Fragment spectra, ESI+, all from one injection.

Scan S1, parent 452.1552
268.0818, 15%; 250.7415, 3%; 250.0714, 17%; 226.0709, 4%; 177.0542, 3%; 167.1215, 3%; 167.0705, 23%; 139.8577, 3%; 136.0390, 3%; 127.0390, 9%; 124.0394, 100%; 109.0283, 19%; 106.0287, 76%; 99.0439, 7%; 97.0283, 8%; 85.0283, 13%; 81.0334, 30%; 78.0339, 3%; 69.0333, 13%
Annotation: Fragment formulas: 250.0714 C12H12NO5+, 167.0705 C9H11O3+, 124.0394 C6H6NO2+, 109.0283 C6H5O2+, 106.0287 C6H4NO+, 81.0334 C5H5O+. Ion formula C21H26NO10+; adduct and structure open. Class: Organooxygen compounds. Elutes at 242 s.

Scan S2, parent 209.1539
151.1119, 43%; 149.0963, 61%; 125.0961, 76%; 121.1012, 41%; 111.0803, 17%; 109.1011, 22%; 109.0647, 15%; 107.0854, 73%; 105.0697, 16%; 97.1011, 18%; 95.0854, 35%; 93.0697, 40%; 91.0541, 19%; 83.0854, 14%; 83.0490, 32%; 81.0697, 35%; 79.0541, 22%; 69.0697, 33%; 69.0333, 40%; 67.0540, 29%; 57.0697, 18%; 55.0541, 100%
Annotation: Fragment formulas: 151.1119 C10H15O+, 149.0963 C10H13O+, 125.0961 C8H13O+, 121.1012 C9H13+, 107.0854 C8H11+, 55.0541 C4H7+. Ion formula C13H21O2+; adduct and structure open. Elutes at 235 s.

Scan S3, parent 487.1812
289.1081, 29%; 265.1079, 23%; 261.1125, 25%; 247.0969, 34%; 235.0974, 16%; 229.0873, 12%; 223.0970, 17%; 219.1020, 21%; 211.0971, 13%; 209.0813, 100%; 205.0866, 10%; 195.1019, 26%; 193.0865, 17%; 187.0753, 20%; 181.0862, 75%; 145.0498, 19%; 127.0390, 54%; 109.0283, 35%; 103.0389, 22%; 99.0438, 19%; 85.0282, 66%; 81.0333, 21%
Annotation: Peaks explained: 247.0969 C14H15O4+, 209.0813 C11H13O4+, 181.0862 C10H13O3+, 127.0390 C6H7O3+, 109.0283 C6H5O2+, 85.0282 C4H5O2+. Ion formula C22H31O12+; adduct and structure open. Elutes at 257 s.

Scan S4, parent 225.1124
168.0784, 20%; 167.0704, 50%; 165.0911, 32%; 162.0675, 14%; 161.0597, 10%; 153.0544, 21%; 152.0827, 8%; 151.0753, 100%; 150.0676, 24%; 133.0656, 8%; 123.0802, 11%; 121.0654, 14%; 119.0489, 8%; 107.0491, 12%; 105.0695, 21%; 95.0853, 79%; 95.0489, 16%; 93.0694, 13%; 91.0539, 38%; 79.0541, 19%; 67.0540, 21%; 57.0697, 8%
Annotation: Fragment formulas: 151.0753 C9H11O2+, 95.0853 C7H11+. Ion formula C12H17O4+; adduct and structure open. Class: Benzene and substituted derivatives. Elutes at 245 s.

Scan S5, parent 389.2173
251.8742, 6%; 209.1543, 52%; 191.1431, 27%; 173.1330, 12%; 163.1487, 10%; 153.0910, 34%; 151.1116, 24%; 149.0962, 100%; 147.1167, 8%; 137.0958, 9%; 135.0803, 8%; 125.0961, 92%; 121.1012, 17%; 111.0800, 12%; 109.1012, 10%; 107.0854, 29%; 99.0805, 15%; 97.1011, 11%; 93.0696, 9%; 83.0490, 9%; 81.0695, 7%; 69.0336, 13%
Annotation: Assigned ions: 209.1543 C13H21O2+, 149.0962 C10H13O+, 125.0961 C8H13O+. Ion C19H33O8+, likely [M+H]+ of C19H32O8; structure open. Class: Fatty Acyls. Elutes at 236 s.

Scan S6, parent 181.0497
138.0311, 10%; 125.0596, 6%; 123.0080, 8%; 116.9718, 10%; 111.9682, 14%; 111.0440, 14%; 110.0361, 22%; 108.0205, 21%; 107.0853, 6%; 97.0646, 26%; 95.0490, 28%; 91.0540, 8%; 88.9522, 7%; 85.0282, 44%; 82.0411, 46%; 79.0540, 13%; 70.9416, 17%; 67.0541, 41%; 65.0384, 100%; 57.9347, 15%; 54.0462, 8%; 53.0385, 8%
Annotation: Fragments: 85.0282 C4H5O2+, 65.0384 C5H5+. Ion formula C9H9O4+; adduct and structure open. Class: Benzene and substituted derivatives. Elutes at 245 s.

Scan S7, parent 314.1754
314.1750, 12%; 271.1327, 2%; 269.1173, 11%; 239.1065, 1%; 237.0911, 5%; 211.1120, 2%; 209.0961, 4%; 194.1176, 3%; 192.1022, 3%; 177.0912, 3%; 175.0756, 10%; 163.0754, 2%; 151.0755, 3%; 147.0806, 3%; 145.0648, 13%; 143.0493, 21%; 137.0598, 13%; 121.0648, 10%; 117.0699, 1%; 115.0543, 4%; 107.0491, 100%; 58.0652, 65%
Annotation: Fragments: 145.0648 C10H9O+, 143.0493 C10H7O+, 107.0491 C7H7O+, 58.0652 C3H8N+. Lotusine, COc1cc2c(cc1O)CC[N+](C)(C)C2Cc1ccc(O)cc1 or a close isomer (C19H24NO3, [M]+). Class: Isoquinolines and derivatives. Elutes at 259 s.
Candidates, with the chance of each: Lotusine, COc1cc2c(cc1O)CC[N+](C)(C)C2Cc1ccc(O)cc1 as [M]+ 0.27 | Magnocurarine, COc1cc2c(cc1O)C(Cc1ccc([O-])cc1)[N+](C)(C)CC2 as [M]+ 0.12 | Oblongine, COc1ccc2c(c1O)C(Cc1ccc(O)cc1)[N+](C)(C)CC2 as [M]+ 0.08 | not listed 0.53

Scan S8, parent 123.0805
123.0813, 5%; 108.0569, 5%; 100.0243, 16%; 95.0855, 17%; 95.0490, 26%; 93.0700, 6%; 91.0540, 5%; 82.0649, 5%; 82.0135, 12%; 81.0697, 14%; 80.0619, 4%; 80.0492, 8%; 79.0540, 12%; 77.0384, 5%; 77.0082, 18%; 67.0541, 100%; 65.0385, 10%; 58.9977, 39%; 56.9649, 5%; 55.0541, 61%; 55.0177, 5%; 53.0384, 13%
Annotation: Assigned ions: 67.0541 C5H7+, 55.0541 C4H7+. Ion formula C8H11O+; adduct and structure open. Elutes at 239 s.

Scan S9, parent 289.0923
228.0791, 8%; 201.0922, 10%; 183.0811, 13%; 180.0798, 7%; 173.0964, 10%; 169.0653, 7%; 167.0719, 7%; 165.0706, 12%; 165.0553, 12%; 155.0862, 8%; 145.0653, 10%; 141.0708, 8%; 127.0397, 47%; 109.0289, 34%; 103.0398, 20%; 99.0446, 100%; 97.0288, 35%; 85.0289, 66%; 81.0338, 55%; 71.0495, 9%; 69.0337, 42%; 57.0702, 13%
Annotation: Peaks explained: 99.0446 C5H7O2+, 85.0289 C4H5O2+. Ion formula C12H17O8+; adduct and structure open. Elutes at 256 s.

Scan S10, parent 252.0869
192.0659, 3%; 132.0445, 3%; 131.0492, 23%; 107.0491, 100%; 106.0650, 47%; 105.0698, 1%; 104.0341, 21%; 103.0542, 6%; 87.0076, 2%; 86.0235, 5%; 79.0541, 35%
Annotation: Fragment formulas: 107.0491 C7H7O+, 106.0650 C7H8N+, 79.0541 C6H7+. Ion C12H14NO5+, likely [M+H]+ of C12H13NO5; structure open. Class: Phenylpropanoic acids. Elutes at 251 s.
Candidates for C12H13NO5 [M+H]+, with the chance of each: O=C(O)CC(=O)NC(CC(=O)O)c1ccccc1 (in silico) 0.22 | not listed 0.78

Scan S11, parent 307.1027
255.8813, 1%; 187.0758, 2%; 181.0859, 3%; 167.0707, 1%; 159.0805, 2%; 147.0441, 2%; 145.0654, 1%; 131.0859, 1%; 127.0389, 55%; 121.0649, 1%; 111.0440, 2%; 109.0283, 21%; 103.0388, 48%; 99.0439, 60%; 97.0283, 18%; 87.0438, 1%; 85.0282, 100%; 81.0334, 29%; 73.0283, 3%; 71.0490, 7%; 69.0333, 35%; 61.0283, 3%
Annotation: Main product ions: 127.0389 C6H7O3+, 99.0439 C5H7O2+, 85.0282 C4H5O2+. Ion formula C12H19O9+; adduct and structure open. Elutes at 256 s.

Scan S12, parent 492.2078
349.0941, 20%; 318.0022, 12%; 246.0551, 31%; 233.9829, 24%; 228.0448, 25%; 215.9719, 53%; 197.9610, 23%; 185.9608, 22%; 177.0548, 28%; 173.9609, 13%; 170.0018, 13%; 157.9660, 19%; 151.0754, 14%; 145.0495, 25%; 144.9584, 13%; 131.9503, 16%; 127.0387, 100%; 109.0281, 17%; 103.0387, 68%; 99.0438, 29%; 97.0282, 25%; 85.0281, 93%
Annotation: Assigned ions: 127.0387 C6H7O3+, 103.0387 C4H7O3+, 99.0438 C5H7O2+, 85.0281 C4H5O2+. Ion formula C21H34NO12+; adduct and structure open. Elutes at 258 s.

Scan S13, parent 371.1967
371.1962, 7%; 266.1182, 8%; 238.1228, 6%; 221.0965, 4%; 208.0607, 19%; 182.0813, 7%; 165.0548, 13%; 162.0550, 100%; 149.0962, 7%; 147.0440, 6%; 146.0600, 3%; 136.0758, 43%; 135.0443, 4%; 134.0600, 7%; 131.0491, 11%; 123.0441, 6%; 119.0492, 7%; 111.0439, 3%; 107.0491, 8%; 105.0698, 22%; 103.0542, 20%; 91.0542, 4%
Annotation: Assigned ions: 162.0550 C9H8NO2+, 136.0758 C8H10NO+, 105.0698 C8H9+. Ion formula C21H27N2O4+; adduct and structure open. Elutes at 235 s.

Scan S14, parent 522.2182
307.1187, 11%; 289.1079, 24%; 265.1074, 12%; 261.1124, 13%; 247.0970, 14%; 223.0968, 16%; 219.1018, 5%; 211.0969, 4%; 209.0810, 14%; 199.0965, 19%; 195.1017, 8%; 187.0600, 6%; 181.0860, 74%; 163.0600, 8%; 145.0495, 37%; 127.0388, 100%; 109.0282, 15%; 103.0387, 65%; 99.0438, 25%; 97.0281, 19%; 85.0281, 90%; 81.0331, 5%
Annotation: Assigned ions: 181.0860 C10H13O3+, 127.0388 C6H7O3+, 85.0281 C4H5O2+. Ion C22H36NO13+, likely [M+NH4]+ of C22H32O13; structure open. Elutes at 257 s.

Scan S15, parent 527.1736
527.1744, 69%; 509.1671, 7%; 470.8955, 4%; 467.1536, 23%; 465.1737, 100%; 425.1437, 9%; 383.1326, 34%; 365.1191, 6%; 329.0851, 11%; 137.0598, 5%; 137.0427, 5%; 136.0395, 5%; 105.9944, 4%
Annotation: Peaks explained: 465.1737 C21H30NaO10+, 383.1326 C18H23O9+. Ion C22H32NaO13+, likely [M+Na]+ of C22H32O13; structure open. Class: Saccharolipids. Elutes at 257 s.

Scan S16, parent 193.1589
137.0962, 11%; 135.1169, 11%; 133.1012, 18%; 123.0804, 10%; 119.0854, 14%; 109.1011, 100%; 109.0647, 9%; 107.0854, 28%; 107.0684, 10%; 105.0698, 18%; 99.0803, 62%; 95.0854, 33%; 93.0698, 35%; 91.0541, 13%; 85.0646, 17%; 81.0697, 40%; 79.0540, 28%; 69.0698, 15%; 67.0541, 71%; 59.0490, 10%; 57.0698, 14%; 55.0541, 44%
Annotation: Fragments: 109.1011 C8H13+, 99.0803 C6H11O+, 67.0541 C5H7+. Ion C13H21O+, likely [M+H]+ of C13H20O; structure open. Elutes at 252 s.
Candidates for C13H20O [M+H]+, with the chance of each: Ionone, CC(=O)C=CC1C(C)=CCCC1(C)C 0.13 | pseudoionone, CC(=O)C=CC=C(C)CCC=C(C)C 0.13 | Edulan II, CC1CC=C2C(C)(C)CC=CC2(C)O1 0.03 | not listed 0.71

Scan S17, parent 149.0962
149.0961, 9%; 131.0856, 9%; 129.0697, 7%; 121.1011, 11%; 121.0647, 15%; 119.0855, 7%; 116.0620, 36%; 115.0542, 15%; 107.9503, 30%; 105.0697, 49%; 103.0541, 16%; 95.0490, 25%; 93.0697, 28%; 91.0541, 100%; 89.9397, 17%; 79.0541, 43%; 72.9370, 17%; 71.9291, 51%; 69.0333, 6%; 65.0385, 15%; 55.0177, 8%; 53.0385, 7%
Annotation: Assigned ions: 105.0697 C8H9+, 93.0697 C7H9+, 91.0541 C7H7+, 79.0541 C6H7+. Ion formula C10H13O+; adduct and structure open. Elutes at 237 s.

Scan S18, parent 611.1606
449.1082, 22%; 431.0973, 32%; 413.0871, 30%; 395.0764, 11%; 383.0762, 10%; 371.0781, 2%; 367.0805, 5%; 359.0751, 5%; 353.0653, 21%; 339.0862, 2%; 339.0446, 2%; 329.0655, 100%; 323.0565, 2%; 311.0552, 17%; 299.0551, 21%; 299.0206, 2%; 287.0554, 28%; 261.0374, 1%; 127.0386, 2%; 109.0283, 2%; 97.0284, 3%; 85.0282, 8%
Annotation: Fragment formulas: 431.0973 C21H19O10+, 413.0871 C21H17O9+, 329.0655 C17H13O7+. Ion formula C27H31O16+; adduct and structure open. Class: Flavonoids. Elutes at 245 s.

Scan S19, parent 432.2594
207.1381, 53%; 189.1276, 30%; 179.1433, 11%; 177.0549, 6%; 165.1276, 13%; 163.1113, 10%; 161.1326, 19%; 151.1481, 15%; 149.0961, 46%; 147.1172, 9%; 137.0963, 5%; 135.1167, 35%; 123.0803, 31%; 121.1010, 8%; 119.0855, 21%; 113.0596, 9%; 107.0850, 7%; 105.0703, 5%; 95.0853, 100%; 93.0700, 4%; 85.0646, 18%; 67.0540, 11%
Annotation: Ion C21H38NO8+, likely [M+NH4]+ of C21H34O8; structure open. Elutes at 239 s.

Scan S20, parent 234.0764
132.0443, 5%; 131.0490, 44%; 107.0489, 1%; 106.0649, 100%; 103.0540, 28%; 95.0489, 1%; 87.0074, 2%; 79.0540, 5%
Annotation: Ion C12H12NO4+, likely [M+H]+ of C12H11NO4; structure open. Elutes at 251 s.

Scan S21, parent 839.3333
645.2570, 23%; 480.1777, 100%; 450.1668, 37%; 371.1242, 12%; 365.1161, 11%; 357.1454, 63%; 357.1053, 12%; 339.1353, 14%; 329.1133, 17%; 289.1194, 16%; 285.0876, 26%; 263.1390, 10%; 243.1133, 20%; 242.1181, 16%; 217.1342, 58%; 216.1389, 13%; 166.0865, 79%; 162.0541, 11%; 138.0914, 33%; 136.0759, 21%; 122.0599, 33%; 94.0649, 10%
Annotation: Fragments: 357.1454 C19H21N2O5+, 285.0876 C15H13N2O4+, 217.1342 C13H17N2O+, 166.0865 C9H12NO2+, 138.0914 C8H12NO+, 122.0599 C7H8NO+. Ion C41H51N4O15+, likely [M+H]+ of C41H50N4O15; structure open. Class: Tetrapyrroles and derivatives. Elutes at 258 s.
Candidates for C41H50N4O15 [M+H]+, with the chance of each: Ep-PxB-2, COC(=O)C1C(=O)c2c([nH]c(Cc3[nH]c(C=O)c(C)c3CCOC3OC(CO)C(O)C(O)C3O)c2C)C1c1[nH]c(C=C2NC(=O)C(C(O)CO)=C2C)c(C)c1CCC(=O)O 0.11 | not listed 0.89

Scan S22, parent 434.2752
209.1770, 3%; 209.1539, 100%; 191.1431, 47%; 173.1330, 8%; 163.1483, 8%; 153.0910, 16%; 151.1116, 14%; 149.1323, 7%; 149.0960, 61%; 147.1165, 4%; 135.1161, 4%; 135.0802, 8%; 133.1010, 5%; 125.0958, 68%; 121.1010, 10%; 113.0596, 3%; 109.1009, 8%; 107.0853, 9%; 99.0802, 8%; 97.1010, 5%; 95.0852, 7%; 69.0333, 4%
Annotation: Assigned ions: 209.1539 C13H21O2+, 191.1431 C13H19O+, 153.0910 C9H13O2+, 151.1116 C10H15O+, 149.0960 C10H13O+, 125.0958 C8H13O+. Ion C21H40NO8+, likely [M+NH4]+ of C21H36O8; structure open. Elutes at 236 s.

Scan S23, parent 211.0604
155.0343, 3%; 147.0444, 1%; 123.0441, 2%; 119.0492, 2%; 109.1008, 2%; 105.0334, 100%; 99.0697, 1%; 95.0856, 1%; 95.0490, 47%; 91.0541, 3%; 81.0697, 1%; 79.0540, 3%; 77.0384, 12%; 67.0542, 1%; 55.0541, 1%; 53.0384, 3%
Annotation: Assigned ions: 105.0334 C7H5O+, 95.0490 C6H7O+, 77.0384 C6H5+. Ion formula C10H11O5+; adduct and structure open. Elutes at 249 s.

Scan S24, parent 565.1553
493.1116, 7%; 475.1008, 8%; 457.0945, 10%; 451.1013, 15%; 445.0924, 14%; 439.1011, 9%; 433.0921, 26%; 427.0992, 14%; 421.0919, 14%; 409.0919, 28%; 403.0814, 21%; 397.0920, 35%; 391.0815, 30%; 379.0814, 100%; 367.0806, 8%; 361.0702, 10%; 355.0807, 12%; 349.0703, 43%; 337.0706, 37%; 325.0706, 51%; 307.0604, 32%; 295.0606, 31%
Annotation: Peaks explained: 397.0920 C21H17O8+, 337.0706 C19H13O6+, 325.0706 C18H13O6+, 307.0604 C18H11O5+. Putatively Isoschaftoside (C26H28O14, [M+H]+): O=c1cc(-c2ccc(O)cc2)oc2c(C3OC(CO)C(O)C(O)C3O)c(O)c(C3OCC(O)C(O)C3O)c(O)c12. Compound class: Phenylpropanoids and polyketides / Flavonoids. Elutes at 243 s.

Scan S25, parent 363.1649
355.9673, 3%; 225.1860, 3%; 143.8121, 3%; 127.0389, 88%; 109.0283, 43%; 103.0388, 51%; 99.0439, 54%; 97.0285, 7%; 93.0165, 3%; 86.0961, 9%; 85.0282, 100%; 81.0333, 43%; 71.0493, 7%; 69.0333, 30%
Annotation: Peaks explained: 127.0389 C6H7O3+, 99.0439 C5H7O2+, 85.0282 C4H5O2+. Ion formula C16H27O9+; adduct and structure open. Elutes at 255 s.

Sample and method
Organism or sample type: Piper
Acquired on: Orbitrap ID-X
Preparation in this study: Leaf tissue extracted with ethanol/water (75:25); LC-HRMS on Orbitrap ID-X, dd-MS2 acquisition, 1 uL injection.
Sample: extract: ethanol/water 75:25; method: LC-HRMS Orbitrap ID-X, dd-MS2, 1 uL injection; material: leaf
Study: Piper Plants LC-HRMS Screening
Keywords: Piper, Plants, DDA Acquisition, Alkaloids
